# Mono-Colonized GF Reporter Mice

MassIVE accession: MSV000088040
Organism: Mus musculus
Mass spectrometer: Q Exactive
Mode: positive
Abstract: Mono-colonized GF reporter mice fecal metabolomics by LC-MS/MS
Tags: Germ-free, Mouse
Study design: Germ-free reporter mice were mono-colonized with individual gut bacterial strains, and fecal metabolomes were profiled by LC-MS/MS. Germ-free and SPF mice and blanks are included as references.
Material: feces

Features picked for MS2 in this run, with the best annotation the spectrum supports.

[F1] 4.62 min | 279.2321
67.0546 [60] <C5H7+>
69.0702 [44] <C5H9+>
80.9480 [90]
81.0701 [84] <C6H9+>
82.9450 [27]
83.0858 [29] <C6H11+>
90.9767 [35]
93.0700 [28] <C7H9+>
95.0856 [81] <C7H11+>
97.0649 [25] <C6H9O+>
107.0857 [38] <C8H11+>
109.0650 [17] <C7H9O+>
109.1014 [95] <C8H13+>
111.0807 [18] <C7H11O+>
119.0858 [24] <C9H11+>
121.1014 [53]
123.0808 [100]
123.1171 [36] <C9H15+>
125.0965 [21] <C8H13O+>
133.1015 [23] <C10H13+>
135.1172 [43] <C10H15+>
137.1330 [21] <C10H17+>
141.0914 [22] <C8H13O2+>
145.1016 [26] <C11H13+>
147.1173 [31] <C11H15+>
149.0237 [32]
149.1328 [29] <C11H17+>
159.1171 [19]
161.1326 [27] <C12H17+>
163.1118 [25] <C11H15O+>
165.1275 [18] <C11H17O+>
203.1435 [31]
219.0571 [21]
225.1028 [25]
261.2215 [22] <C18H29O+ (loss of H2O)>
279.2320 [47] <precursor>
Ion formula C18H31O2+; adduct and structure open.

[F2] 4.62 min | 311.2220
67.0546 [15] <C5H7+>
69.0702 [31] <C5H9+>
81.0701 [28] <C6H9+>
83.0857 [49] <C6H11+>
85.0649 [16] <C5H9O+>
93.0699 [16] <C7H9+>
95.0856 [54] <C7H11+>
97.0649 [42] <C6H9O+>
99.0441 [29] <C5H7O2+>
99.0805 [30] <C6H11O+>
101.0598 [16] <C5H9O2+>
107.0857 [39] <C8H11+>
109.1014 [100] <C8H13+>
111.0444 [16] <C6H7O2+>
111.0807 [35] <C7H11O+>
113.0598 [31] <C6H9O2+>
115.0756 [17] <C6H11O2+>
119.0858 [20] <C9H11+>
121.1016 [39]
123.0419 [18]
123.0807 [96]
123.1170 [70] <C9H15+>
125.0964 [53] <C8H13O+>
133.1017 [22] <C10H13+>
135.1172 [21] <C10H15+>
137.0965 [32] <C9H13O+>
137.1331 [16] <C10H17+>
139.0757 [22] <C8H11O2+>
147.1173 [17] <C11H15+>
149.1328 [83] <C11H17+>
175.1485 [17] <C13H19+>
177.1279 [15] <C12H17O+>
189.1641 [15] <C14H21+>
235.1693 [16] <C15H23O2+ (loss of C3H8O2)>
275.2006 [18] <C18H27O2+ (loss of 2 H2O)>
293.2115 [19] <C18H29O3+ (loss of H2O)>
Ion formula C18H31O4+; adduct and structure open.

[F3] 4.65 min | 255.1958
69.0702 [42] <C5H9+>
81.0701 [26] <C6H9+>
83.0857 [30] <C6H11+>
85.0649 [30] <C5H9O+>
89.0600 [35]
93.0701 [23] <C7H9+>
95.0857 [83] <C7H11+>
97.0650 [57] <C6H9O+>
99.0441 [23] <C5H7O2+>
99.0806 [21] <C6H11O+>
107.0858 [45] <C8H11+>
109.1014 [97] <C8H13+>
111.0807 [29] <C7H11O+>
113.0600 [47] <C6H9O2+>
121.1015 [94]
123.0807 [79]
123.1171 [38] <C9H15+>
125.0965 [42] <C8H13O+>
133.0864 [26]
133.1016 [20] <C10H13+>
135.1173 [46] <C10H15+>
137.0965 [65] <C9H13O+>
137.1331 [21] <C10H17+>
139.0758 [22] <C8H11O2+>
149.1327 [20] <C11H17+>
151.1123 [20] <C10H15O+>
159.1171 [26] <C12H15+ (loss of C3H12O3)>
161.1328 [44] <C12H17+ (loss of C3H10O3)>
163.1485 [23] <C12H19+ (loss of C3H8O3)>
177.1280 [22] <C12H17O+ (loss of C3H10O2)>
177.1643 [27] <C13H21+ (loss of C2H6O3)>
179.1073 [23]
191.1800 [67] <C14H23+ (loss of CH2O2 + H2O)>
219.1746 [60] <C15H23O+ (loss of 2 H2O)>
237.1851 [100] <C15H25O2+ (loss of H2O)>
239.1494 [25]
Ion C15H27O3+, likely [M+H]+ of C15H26O3; structure open.

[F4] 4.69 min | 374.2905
55.0548 [34] <C4H7+>
57.0340 [19] <C3H5O+>
57.0704 [25] <C4H9+>
59.0497 [22] <C3H7O+>
69.0702 [42] <C5H9+>
81.0701 [62] <C6H9+>
83.0857 [91] <C6H11+>
85.0649 [28] <C5H9O+>
91.0543 [27] <C7H7+>
95.0856 [83] <C7H11+>
97.0649 [86] <C6H9O+>
99.0442 [76] <C5H7O2+>
99.0806 [65] <C6H11O+>
101.0599 [52] <C5H9O2+>
107.0858 [44] <C8H11+>
109.0651 [79] <C7H9O+>
109.1014 [86] <C8H13+>
111.0807 [41] <C7H11O+>
113.0599 [56] <C6H9O2+>
119.0858 [45] <C9H11+>
121.1015 [66]
123.0808 [100]
123.1170 [92] <C9H15+>
125.0965 [34] <C8H13O+>
133.1015 [21] <C10H13+>
135.1172 [33] <C10H15+>
137.0965 [33] <C9H13O+>
141.0914 [28] <C8H13O2+>
149.1329 [23] <C11H17+>
151.1483 [34] <C11H19+>
155.1070 [19] <C9H15O2+>
169.0861 [56] <C9H13O3+>
175.0162 [42]
175.1486 [26] <C13H19+>
302.1867 [21]
318.1187 [21]
Ion C20H40NO5+, likely [M+NH4]+ of C20H36O5; structure open.

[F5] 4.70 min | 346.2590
55.0548 [27] <C4H7+>
57.0340 [13] <C3H5O+>
69.0702 [25] <C5H9+>
80.9480 [32]
81.0701 [19] <C6H9+>
83.0857 [100] <C6H11+>
84.0890 [11]
85.0651 [12] <C5H9O+>
90.9766 [21]
93.0700 [15] <C7H9+>
95.0856 [52] <C7H11+>
97.0649 [41] <C6H9O+>
99.0441 [35] <C5H7O2+>
99.0806 [18] <C6H11O+>
101.0599 [27] <C5H9O2+>
107.0856 [21] <C8H11+>
109.0651 [14] <C7H9O+>
109.1014 [48] <C8H13+>
111.0807 [36] <C7H11O+>
113.0598 [54] <C6H9O2+>
115.0756 [12] <C6H11O2+>
119.0858 [30] <C9H11+>
121.1015 [28]
123.0807 [35]
123.1171 [26] <C9H15+>
125.0965 [42] <C8H13O+>
133.1015 [27] <C10H13+>
135.0809 [13] <C9H11O+>
135.1173 [36] <C10H15+>
137.0965 [24] <C9H13O+>
137.1329 [23] <C10H17+>
141.0913 [12] <C8H13O2+>
151.1120 [14] <C10H15O+>
155.1070 [12] <C9H15O2+>
175.1485 [55] <C13H19+>
193.1589 [25]
Ion C18H36NO5+, likely [M+NH4]+ of C18H32O5; structure open.

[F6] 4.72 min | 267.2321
55.0548 [5] <C4H7+>
57.0704 [4] <C4H9+>
67.0546 [7] <C5H7+>
69.0703 [15] <C5H9+>
81.0701 [13] <C6H9+>
83.0857 [19] <C6H11+>
85.0650 [21] <C5H9O+>
93.0700 [6] <C7H9+>
95.0856 [36] <C7H11+>
97.1013 [6] <C7H13+>
107.0857 [31] <C8H11+>
108.0891 [4]
109.1014 [100] <C8H13+>
110.1047 [7]
119.0858 [8] <C9H11+>
121.1015 [26]
123.0807 [9]
123.1171 [44] <C9H15+>
124.1205 [5]
125.0964 [10] <C8H13O+>
127.1121 [14] <C8H15O+>
133.1015 [5] <C10H13+>
135.1172 [36] <C10H15+>
137.1329 [6] <C10H17+>
139.1123 [4] <C9H15O+>
147.1171 [5]
149.1328 [6] <C11H17+>
151.1485 [8] <C11H19+>
161.1325 [6]
175.1486 [9]
191.1799 [16] <C14H23+ (loss of C3H8O2)>
231.2109 [19] <C17H27+ (loss of 2 H2O)>
Ion C17H31O2+, likely [M+H]+ of C17H30O2; structure open.

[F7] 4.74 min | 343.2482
69.0702 [69] <C5H9+>
80.9482 [18]
81.0702 [19] <C6H9+>
83.0857 [36] <C6H11+>
95.0856 [49] <C7H11+>
97.0649 [39] <C6H9O+>
97.1013 [37] <C7H13+>
99.0805 [24] <C6H11O+>
101.0600 [17] <C5H9O2+>
107.0857 [30] <C8H11+>
109.0652 [20] <C7H9O+>
109.1014 [100] <C8H13+>
111.0442 [34] <C6H7O2+>
111.0805 [25] <C7H11O+>
111.1173 [20] <C8H15+>
113.0598 [34] <C6H9O2+>
115.0758 [21] <C6H11O2+>
121.1014 [46]
123.0806 [35]
123.1170 [50] <C9H15+>
125.0964 [40] <C8H13O+>
127.0760 [20] <C7H11O2+>
127.1124 [21] <C8H15O+>
135.1175 [17] <C10H15+>
137.0967 [22] <C9H13O+>
137.1330 [19] <C10H17+>
139.1122 [15] <C9H15O+>
143.1071 [30] <C8H15O2+>
149.1326 [25] <C11H17+>
153.0918 [16] <C9H13O2+>
155.1072 [22] <C9H15O2+>
171.1019 [22] <C9H15O3+>
261.2221 [17] <C18H29O+ (loss of CH6O4)>
279.2324 [41] <C18H31O2+ (loss of CH2O2 + H2O)>
280.2356 [15]
291.2325 [15]
Ion C19H35O5+, likely [M+H]+ of C19H34O5; structure open.
Ranked candidates for C19H34O5 [M+H]+: 2,2,14,14-tetramethyl-8-oxopentadecanedioic acid, CC(C)(CCCCCC(=O)CCCCCC(C)(C)C(=O)O)C(=O)O, p=0.28; other, p=0.72

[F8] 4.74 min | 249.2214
55.0549 [4] <C4H7+>
67.0546 [12] <C5H7+>
69.0704 [10] <C5H9+>
81.0702 [9] <C6H9+>
83.0859 [9] <C6H11+>
91.8885 [5]
93.0701 [4]
95.0856 [32] <C7H11+>
97.1015 [4]
105.0703 [5] <C8H9+>
107.0857 [27] <C8H11+>
109.1014 [100] <C8H13+>
110.1050 [8]
111.0808 [10] <C7H11O+>
113.0600 [4]
119.0858 [13] <C9H11+>
121.1015 [20]
123.0809 [10]
123.1171 [31] <C9H15+>
125.0967 [6] <C8H13O+>
127.1123 [8] <C8H15O+>
133.1015 [7] <C10H13+>
135.1171 [21] <C10H15+>
137.0966 [4]
137.1331 [10] <C10H17+>
147.1173 [8] <C11H15+>
149.0965 [5] <C10H13O+>
149.1331 [4] <C11H17+>
161.1328 [10] <C12H17+ (loss of C5H12O)>
175.1487 [10] <C13H19+ (loss of C4H10O)>
187.1491 [5] <C14H19+ (loss of C3H10O)>
191.1073 [4]
191.1434 [3]
191.1804 [10] <C14H23+ (loss of C3H6O)>
231.2106 [15] <C17H27+ (loss of H2O)>
249.2223 [5] <precursor>
Ion formula C17H29O+; adduct and structure open.

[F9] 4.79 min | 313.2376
55.0547 [5] <C4H7+>
57.0704 [6] <C4H9+>
67.0546 [7] <C5H7+>
69.0703 [13] <C5H9+>
81.0701 [13] <C6H9+>
83.0857 [27] <C6H11+>
85.0649 [9] <C5H9O+>
95.0856 [31] <C7H11+>
97.0649 [8] <C6H9O+>
97.1013 [10] <C7H13+>
107.0857 [16] <C8H11+>
109.1014 [100] <C8H13+>
110.1048 [10]
111.1170 [11] <C8H15+>
115.0756 [14] <C6H11O2+>
121.1015 [15]
123.0808 [7]
123.1171 [34] <C9H15+>
125.0964 [18] <C8H13O+>
127.1120 [11] <C8H15O+>
135.1171 [16] <C10H15+>
137.1329 [16] <C10H17+>
143.0705 [4] <C7H11O3+>
143.1070 [18] <C8H15O2+>
149.1327 [20] <C11H17+>
151.1484 [21] <C11H19+>
171.1018 [13] <C9H15O3+>
175.1485 [5]
191.1798 [12] <C14H23+>
207.2110 [8] <C15H27+>
231.2109 [21] <C17H27+ (loss of CH6O4)>
232.2144 [5]
249.2214 [7] <C17H29O+ (loss of CH2O2 + H2O)>
267.2322 [5] <C17H31O2+ (loss of CH2O2)>
277.2165 [5] <C18H29O2+ (loss of 2 H2O)>
295.2270 [12] <C18H31O3+ (loss of H2O)>
Ion formula C18H33O4+; adduct and structure open.

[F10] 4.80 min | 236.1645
121.0889 [32]
122.0967 [4] <C8H12N+>
134.0968 [11] <C9H12N+>
137.0965 [3]
148.1123 [3]
190.1595 [100] <C13H20N+ (loss of CH2O2)>
191.1628 [13]
236.1646 [25] <precursor>
Ion C14H22NO2+, likely [M+H]+ of C14H21NO2; structure open. Class: Carboxylic acids and derivatives.
Ranked candidates for C14H21NO2 [M+H]+: 2-(2,6-dimethylanilino)-4-methylpentanoic acid, Cc1cccc(C)c1NC(CC(C)C)C(=O)O, p=0.11; 2-(3,5-dimethylanilino)-4-methylpentanoic acid, Cc1cc(C)cc(NC(CC(C)C)C(=O)O)c1, p=0.06; other, p=0.83

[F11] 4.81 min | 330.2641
67.0546 [5] <C5H7+>
69.0702 [15] <C5H9+>
81.0701 [16] <C6H9+>
83.0857 [29] <C6H11+>
85.0649 [8] <C5H9O+>
95.0856 [33] <C7H11+>
97.0649 [9] <C6H9O+>
97.1013 [9] <C7H13+>
107.0857 [15] <C8H11+>
109.1014 [100] <C8H13+>
110.1047 [8]
111.1170 [14] <C8H15+>
115.0756 [14] <C6H11O2+>
121.1014 [14]
123.1171 [42] <C9H15+>
125.0964 [15] <C8H13O+>
127.1121 [15] <C8H15O+>
135.1172 [18] <C10H15+>
137.1329 [16] <C10H17+>
139.1122 [5] <C9H15O+>
143.1070 [21] <C8H15O2+>
149.1327 [22] <C11H17+>
151.1484 [27] <C11H19+>
171.1017 [19] <C9H15O3+>
175.1485 [5] <C13H19+>
191.1799 [11]
207.2111 [14] <C15H27+>
225.2216 [10] <C15H29O+>
231.2109 [28] <C17H27+ (loss of CH9NO4)>
232.2139 [6]
249.2215 [14] <C17H29O+ (loss of CH7NO3)>
267.2320 [15] <C17H31O2+ (loss of CH5NO2)>
277.2164 [13] <C18H29O2+ (loss of 2 H2O + NH3)>
295.2269 [30] <C18H31O3+ (loss of H2O + NH3)>
296.2304 [7]
313.2377 [21] <C18H33O4+ (loss of NH3)>
Ion C18H36NO4+, likely [M+NH4]+ of C18H32O4; structure open.

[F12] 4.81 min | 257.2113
55.0548 [12] <C4H7+>
57.0703 [6] <C4H9+>
67.0546 [8] <C5H7+>
69.0702 [29] <C5H9+>
71.0859 [5] <C5H11+>
81.0701 [22] <C6H9+>
83.0857 [23] <C6H11+>
85.0649 [5] <C5H9O+>
85.1012 [5] <C6H13+>
87.0806 [11] <C5H11O+>
89.0596 [5]
95.0856 [40] <C7H11+>
97.1013 [48] <C7H13+>
99.0803 [6] <C6H11O+>
101.0600 [4] <C5H9O2+>
107.0857 [12] <C8H11+>
109.1014 [100] <C8H13+>
110.1047 [9]
111.1170 [10] <C8H15+>
113.0600 [7] <C6H9O2+>
121.1015 [13]
123.0808 [4]
123.1171 [73] <C9H15+>
124.1205 [7]
127.1123 [11] <C8H15O+>
133.1017 [11] <C10H13+>
135.1173 [7] <C10H15+>
137.1329 [29] <C10H17+>
138.1363 [4]
147.1171 [5]
163.1482 [11] <C12H19+ (loss of C3H10O3)>
183.1019 [11]
193.1959 [20] <C14H25+ (loss of CH2O2 + H2O)>
203.1796 [15] <C15H23+ (loss of 3 H2O)>
221.1900 [5] <C15H25O+ (loss of 2 H2O)>
240.0970 [5]
Ion C15H29O3+, likely [M+H]+ of C15H28O3; structure open.

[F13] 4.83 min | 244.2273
55.0547 [5] <C4H7+>
57.0704 [4] <C4H9+>
69.0702 [30] <C5H9+>
81.0700 [13] <C6H9+>
83.0857 [17] <C6H11+>
85.0649 [11] <C5H9O+>
93.0699 [5] <C7H9+>
95.0856 [49] <C7H11+>
96.0890 [4]
97.1013 [9] <C7H13+>
99.0806 [12] <C6H11O+>
107.0857 [20] <C8H11+>
109.1014 [52] <C8H13+>
110.1047 [4]
111.1171 [5] <C8H15+>
121.1015 [34]
123.1171 [28] <C9H15+>
124.1206 [4]
125.0964 [6] <C8H13O+>
127.1121 [12] <C8H15O+>
135.1172 [34]
139.1121 [6]
149.1328 [36] <C11H17+ (loss of C3H13NO2)>
151.1484 [63] <C11H19+ (loss of C3H11NO2)>
152.1518 [7]
153.1278 [5]
163.1481 [4] <C12H19+ (loss of C2H11NO2)>
165.1641 [6] <C12H21+ (loss of C2H9NO2)>
169.0862 [5]
180.1749 [4] <C12H22N+ (loss of C2H8O2)>
191.1799 [100] <C14H23+ (loss of 2 H2O + NH3)>
192.1833 [16]
209.1902 [7] <C14H25O+ (loss of H2O + NH3)>
226.1803 [15]
227.2007 [65] <C14H27O2+ (loss of NH3)>
228.2043 [12]
Ion formula C14H30NO2+; adduct and structure open.

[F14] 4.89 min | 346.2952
55.0548 [38] <C4H7+>
57.0340 [16] <C3H5O+>
57.0704 [22] <C4H9+>
59.0496 [15] <C3H7O+>
67.0546 [15] <C5H7+>
69.0703 [100] <C5H9+>
80.9481 [50]
81.0701 [28] <C6H9+>
83.0857 [63] <C6H11+>
85.0649 [28] <C5H9O+>
90.9767 [42]
93.0700 [19] <C7H9+>
95.0857 [84] <C7H11+>
97.0650 [46] <C6H9O+>
97.1013 [40] <C7H13+>
99.0441 [46] <C5H7O2+>
99.0806 [33] <C6H11O+>
101.0599 [84] <C5H9O2+>
107.0857 [33] <C8H11+>
109.1014 [93] <C8H13+>
111.0807 [37] <C7H11O+>
113.0598 [42] <C6H9O2+>
115.0757 [26] <C6H11O2+>
119.0858 [28] <C9H11+>
121.1014 [48]
123.0807 [38]
123.1170 [48] <C9H15+>
125.0964 [66] <C8H13O+>
135.1171 [27] <C10H15+>
137.0965 [18] <C9H13O+>
139.1122 [24] <C9H15O+>
143.1071 [17] <C8H15O2+>
149.1326 [16] <C11H17+>
175.1483 [16] <C13H19+>
177.1645 [32] <C13H21+>
195.1749 [16]
Ion C19H40NO4+, likely [M+NH4]+ of C19H36O4; structure open.

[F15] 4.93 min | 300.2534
55.0547 [15] <C4H7+>
57.0704 [14] <C4H9+>
60.0448 [31]
67.0546 [13] <C5H7+>
69.0702 [40] <C5H9+>
81.0701 [30] <C6H9+>
83.0857 [44] <C6H11+>
85.0648 [14] <C5H9O+>
89.0598 [22]
95.0856 [59] <C7H11+>
97.0648 [17] <C6H9O+>
97.1013 [16] <C7H13+>
99.0805 [15] <C6H11O+>
101.0600 [14] <C5H9O2+>
107.0857 [26] <C8H11+>
109.1014 [100] <C8H13+>
113.0599 [11] <C6H9O2+>
119.0857 [13] <C9H11+>
121.1014 [25]
123.0806 [15]
123.1171 [56] <C9H15+>
125.0965 [15] <C8H13O+>
127.1121 [15] <C8H15O+>
135.1171 [22] <C10H15+>
149.1326 [42] <C11H17+>
151.1485 [12] <C11H19+>
159.1171 [10] <C12H15+>
163.1485 [14] <C12H19+>
165.1641 [12] <C12H21+>
189.1645 [14] <C14H21+>
205.1954 [31] <C15H25+ (loss of C2H9NO3)>
241.2161 [35] <C15H29O2+ (loss of C2H5NO)>
265.2165 [19] <C17H29O2+ (loss of H2O + NH3)>
282.2794 [22]
283.2273 [11] <C17H31O3+ (loss of NH3)>
284.2946 [29]
Ion formula C17H34NO3+; adduct and structure open.

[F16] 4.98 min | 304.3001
58.0657 [21] <C3H8N+>
80.9479 [2]
90.9767 [12]
91.0543 [51] <C7H7+>
91.8897 [2]
92.0576 [3]
95.0856 [2] <C7H11+>
109.1012 [2]
113.0598 [2]
123.0806 [2]
123.1172 [2] <C9H15+>
212.2377 [27] <C14H30N+ (loss of C7H8)>
213.2410 [4]
304.3001 [100] <precursor>
Benzododecinium, CCCCCCCCCCCC[N+](C)(C)Cc1ccccc1 or a close isomer (C21H38N, [M]+). Class: Benzene and substituted derivatives.
Ranked candidates for C21H38N [M]+: Benzododecinium, CCCCCCCCCCCC[N+](C)(C)Cc1ccccc1, p=0.92; other, p=0.08

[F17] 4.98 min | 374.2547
55.0548 [28] <C4H7+>
57.0340 [24] <C3H5O+>
59.0496 [19] <C3H7O+>
69.0703 [43] <C5H9+>
74.0968 [27]
81.0701 [31] <C6H9+>
83.0494 [16] <C5H7O+>
83.0857 [47] <C6H11+>
85.0650 [16] <C5H9O+>
90.9768 [30]
93.0701 [20] <C7H9+>
95.0857 [74] <C7H11+>
97.0649 [64] <C6H9O+>
99.0441 [65] <C5H7O2+>
99.0806 [22] <C6H11O+>
101.0600 [27] <C5H9O2+>
107.0857 [46] <C8H11+>
109.0651 [22] <C7H9O+>
109.1014 [100] <C8H13+>
111.0807 [32] <C7H11O+>
113.0599 [44] <C6H9O2+>
115.0756 [19] <C6H11O2+>
119.0861 [21] <C9H11+>
121.1015 [49]
123.0807 [58]
123.1171 [82] <C9H15+>
125.0965 [25] <C8H13O+>
135.1172 [32] <C10H15+>
137.0965 [20] <C9H13O+>
141.0914 [18] <C8H13O2+>
151.1485 [15] <C11H19+>
163.1484 [35] <C12H19+>
279.2318 [17] <C18H31O2+ (loss of CH5NO4)>
297.2423 [15] <C18H33O3+ (loss of CH3NO3)>
303.2322 [28]
339.2531 [20]
Ion formula C19H36NO6+; adduct and structure open.

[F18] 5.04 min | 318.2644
55.0548 [24] <C4H7+>
57.0340 [11] <C3H5O+>
57.0704 [16] <C4H9+>
59.0497 [9] <C3H7O+>
67.0546 [11] <C5H7+>
69.0702 [54] <C5H9+>
73.0651 [16] <C4H9O+>
80.9481 [8]
81.0701 [35] <C6H9+>
83.0857 [38] <C6H11+>
85.0649 [19] <C5H9O+>
87.0806 [8] <C5H11O+>
91.8885 [8]
95.0856 [82] <C7H11+>
97.0650 [11] <C6H9O+>
97.1013 [17] <C7H13+>
99.0443 [8] <C5H7O2+>
99.0806 [9] <C6H11O+>
101.0600 [25] <C5H9O2+>
107.0859 [11] <C8H11+>
109.1014 [100] <C8H13+>
110.1048 [11]
111.0807 [8] <C7H11O+>
111.1169 [13] <C8H15+>
113.0599 [9] <C6H9O2+>
115.0755 [29] <C6H11O2+>
119.0859 [7] <C9H11+>
121.1013 [11]
123.0806 [26]
123.1171 [53] <C9H15+>
125.1329 [9] <C9H17+>
149.1328 [10] <C11H17+>
151.1483 [43] <C11H19+>
165.1641 [22] <C12H21+>
199.0583 [7]
265.1431 [9]
Ion C17H36NO4+, likely [M+NH4]+ of C17H32O4; structure open.
